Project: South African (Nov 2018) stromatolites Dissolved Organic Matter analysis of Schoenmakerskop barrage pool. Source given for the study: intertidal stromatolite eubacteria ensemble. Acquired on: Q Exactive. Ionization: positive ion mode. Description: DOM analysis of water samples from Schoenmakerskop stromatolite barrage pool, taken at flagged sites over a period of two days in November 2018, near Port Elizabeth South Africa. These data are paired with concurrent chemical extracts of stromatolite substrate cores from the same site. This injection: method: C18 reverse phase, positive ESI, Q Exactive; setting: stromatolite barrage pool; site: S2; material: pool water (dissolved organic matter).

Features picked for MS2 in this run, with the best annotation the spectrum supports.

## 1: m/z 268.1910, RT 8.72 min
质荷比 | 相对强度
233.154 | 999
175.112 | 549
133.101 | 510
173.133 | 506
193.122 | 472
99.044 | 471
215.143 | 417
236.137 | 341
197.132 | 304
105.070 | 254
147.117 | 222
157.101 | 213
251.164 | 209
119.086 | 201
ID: Composition C15H26NO3+; not identified further.
Fragment ions: m/z 99.044 C5H7O2+; m/z 105.070 C8H9+; m/z 119.086 C9H11+; m/z 133.101 C10H13+; m/z 147.117 C11H15+; m/z 157.101 C12H13+; m/z 173.133 C13H17+ (loss of C2H9NO3); m/z 175.112 C12H15O+ (loss of C3H11NO2); m/z 193.122 C12H17O2+ (loss of C3H9NO); m/z 197.132 C15H17+ (loss of H9NO3); m/z 215.143 C15H19O+ (loss of 2 H2O + NH3); m/z 233.154 C15H21O2+ (loss of H2O + NH3); m/z 251.164 C15H23O3+ (loss of NH3)

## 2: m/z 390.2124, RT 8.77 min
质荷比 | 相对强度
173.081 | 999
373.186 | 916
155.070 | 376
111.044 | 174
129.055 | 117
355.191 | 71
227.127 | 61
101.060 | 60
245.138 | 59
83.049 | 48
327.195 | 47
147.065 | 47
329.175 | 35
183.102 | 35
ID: Ion C18H32NO8+, likely [M+NH4]+ of C18H28O8; structure open.
Fragment ions: m/z 83.049 C5H7O+; m/z 101.060 C5H9O2+; m/z 111.044 C6H7O2+; m/z 129.055 C6H9O3+; m/z 147.065 C6H11O4+; m/z 155.070 C8H11O3+; m/z 173.081 C8H13O4+; m/z 227.127 C12H19O4+; m/z 245.138 C12H21O5+; m/z 373.186 C18H29O8+ (loss of NH3)
Structure candidates for C18H28O8 [M+NH4]+, most likely first: O=C1CCCCC(=O)OCCOC(=O)CCCCC(=O)OCCCCO1 (in silico) 11%; none of these 89%

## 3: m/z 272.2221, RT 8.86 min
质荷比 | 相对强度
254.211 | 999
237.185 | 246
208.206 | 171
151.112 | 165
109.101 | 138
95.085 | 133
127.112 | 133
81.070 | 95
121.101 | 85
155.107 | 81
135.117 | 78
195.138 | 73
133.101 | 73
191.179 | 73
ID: Ion C15H30NO3+, likely [M+H]+ of C15H29NO3; structure open.
Fragment ions: m/z 81.070 C6H9+; m/z 95.085 C7H11+; m/z 109.101 C8H13+; m/z 121.101 C9H13+; m/z 127.112 C8H15O+; m/z 133.101 C10H13+; m/z 135.117 C10H15+; m/z 155.107 C9H15O2+; m/z 191.179 C14H23+ (loss of CH7NO3); m/z 195.138 C12H19O2+ (loss of C3H11NO); m/z 208.206 C14H26N+ (loss of CH2O2 + H2O); m/z 237.185 C15H25O2+ (loss of H2O + NH3); m/z 254.211 C15H28NO2+ (loss of H2O)
Structure candidates for C15H29NO3 [M+H]+, most likely first: 15-amino-15-oxopentadecanoic acid, NC(=O)CCCCCCCCCCCCCC(=O)O (in silico) 16%; none of these 84%

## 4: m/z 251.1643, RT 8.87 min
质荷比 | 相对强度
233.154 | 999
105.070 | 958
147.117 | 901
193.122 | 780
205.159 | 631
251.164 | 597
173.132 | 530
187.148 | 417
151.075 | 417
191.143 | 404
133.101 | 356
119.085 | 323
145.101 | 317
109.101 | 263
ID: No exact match. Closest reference: parthenolide, C=C1C(=O)OC2C1CCC(C)=CCCC1(C)OC21 ([M+H]+ 249.1485), shifted by +2.0157 (+H2). Formula C15H22O3, [M+H]+. Probably two more hydrogens (a reduced form); the site is not known. The formula is firmer than the structure.
Fragment ions: m/z 105.070 C8H9+; m/z 109.101 C8H13+; m/z 119.085 C9H11+; m/z 133.101 C10H13+; m/z 145.101 C11H13+; m/z 147.117 C11H15+; m/z 151.075 C9H11O2+; m/z 173.132 C13H17+ (loss of C2H6O3); m/z 187.148 C14H19+ (loss of CH2O2 + H2O); m/z 191.143 C13H19O+ (loss of C2H4O2); m/z 193.122 C12H17O2+ (loss of C3H6O); m/z 205.159 C14H21O+ (loss of CH2O2); m/z 233.154 C15H21O2+ (loss of H2O); m/z 251.164 precursor

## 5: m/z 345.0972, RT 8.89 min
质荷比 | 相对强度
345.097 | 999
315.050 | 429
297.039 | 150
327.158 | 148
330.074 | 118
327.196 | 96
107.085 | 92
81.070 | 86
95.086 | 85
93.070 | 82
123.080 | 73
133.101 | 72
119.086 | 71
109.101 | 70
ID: Ion C18H17O7+, likely [M+H]+ of C18H16O7; structure open.
Fragment ions: m/z 81.070 C6H9+; m/z 93.070 C7H9+; m/z 95.086 C7H11+; m/z 107.085 C8H11+; m/z 119.086 C9H11+; m/z 123.080 C8H11O+; m/z 133.101 C10H13+; m/z 297.039 C16H9O6+ (loss of C2H8O); m/z 315.050 C16H11O7+ (loss of C2H6); m/z 330.074 C17H14O7+•; m/z 345.097 precursor

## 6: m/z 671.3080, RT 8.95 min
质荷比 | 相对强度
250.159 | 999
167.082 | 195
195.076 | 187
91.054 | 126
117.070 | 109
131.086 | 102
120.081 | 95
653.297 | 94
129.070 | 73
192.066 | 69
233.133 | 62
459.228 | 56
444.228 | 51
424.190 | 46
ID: Ion C37H43N4O8+, likely [M+H]+ of C37H42N4O8; structure open.
Fragment ions: m/z 91.054 C7H7+; m/z 117.070 C9H9+; m/z 120.081 C8H10N+; m/z 129.070 C10H9+; m/z 131.086 C10H11+; m/z 167.082 C8H11N2O2+; m/z 192.066 C10H10NO3+; m/z 195.076 C9H11N2O3+; m/z 233.133 C18H17+; m/z 250.159 C18H20N+; m/z 424.190 C28H26NO3+; m/z 444.228 C27H30N3O3+; m/z 459.228 C28H31N2O4+; m/z 653.297 C37H41N4O7+ (loss of H2O)

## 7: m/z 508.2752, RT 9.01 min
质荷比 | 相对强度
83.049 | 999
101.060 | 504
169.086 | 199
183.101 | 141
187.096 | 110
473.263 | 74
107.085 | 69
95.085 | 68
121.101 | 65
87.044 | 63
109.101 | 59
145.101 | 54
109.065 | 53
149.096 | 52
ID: Ion C23H42NO11+, likely [M+NH4]+ of C23H38O11; structure open.
Fragment ions: m/z 83.049 C5H7O+; m/z 87.044 C4H7O2+; m/z 95.085 C7H11+; m/z 101.060 C5H9O2+; m/z 107.085 C8H11+; m/z 109.065 C7H9O+; m/z 109.101 C8H13+; m/z 121.101 C9H13+; m/z 145.101 C11H13+; m/z 149.096 C10H13O+; m/z 169.086 C9H13O3+; m/z 183.101 C10H15O3+; m/z 187.096 C9H15O4+

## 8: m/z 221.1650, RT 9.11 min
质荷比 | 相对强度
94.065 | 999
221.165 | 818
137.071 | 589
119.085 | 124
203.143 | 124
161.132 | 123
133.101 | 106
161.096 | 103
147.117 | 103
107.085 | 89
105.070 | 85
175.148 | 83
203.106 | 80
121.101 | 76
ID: Ion C13H21N2O+, likely [M+H]+ of C13H20N2O; structure open. Likely class: Benzene and substituted derivatives.
Fragment ions: m/z 94.065 C6H8N+; m/z 105.070 C8H9+; m/z 107.085 C8H11+; m/z 119.085 C9H11+; m/z 121.101 C9H13+; m/z 133.101 C10H13+ (loss of C3H8N2O); m/z 137.071 C7H9N2O+ (loss of C6H12); m/z 147.117 C11H15+ (loss of C2H6N2O); m/z 161.096 C11H13O+ (loss of C2H8N2); m/z 161.132 C12H17+ (loss of CH4N2O); m/z 221.165 precursor
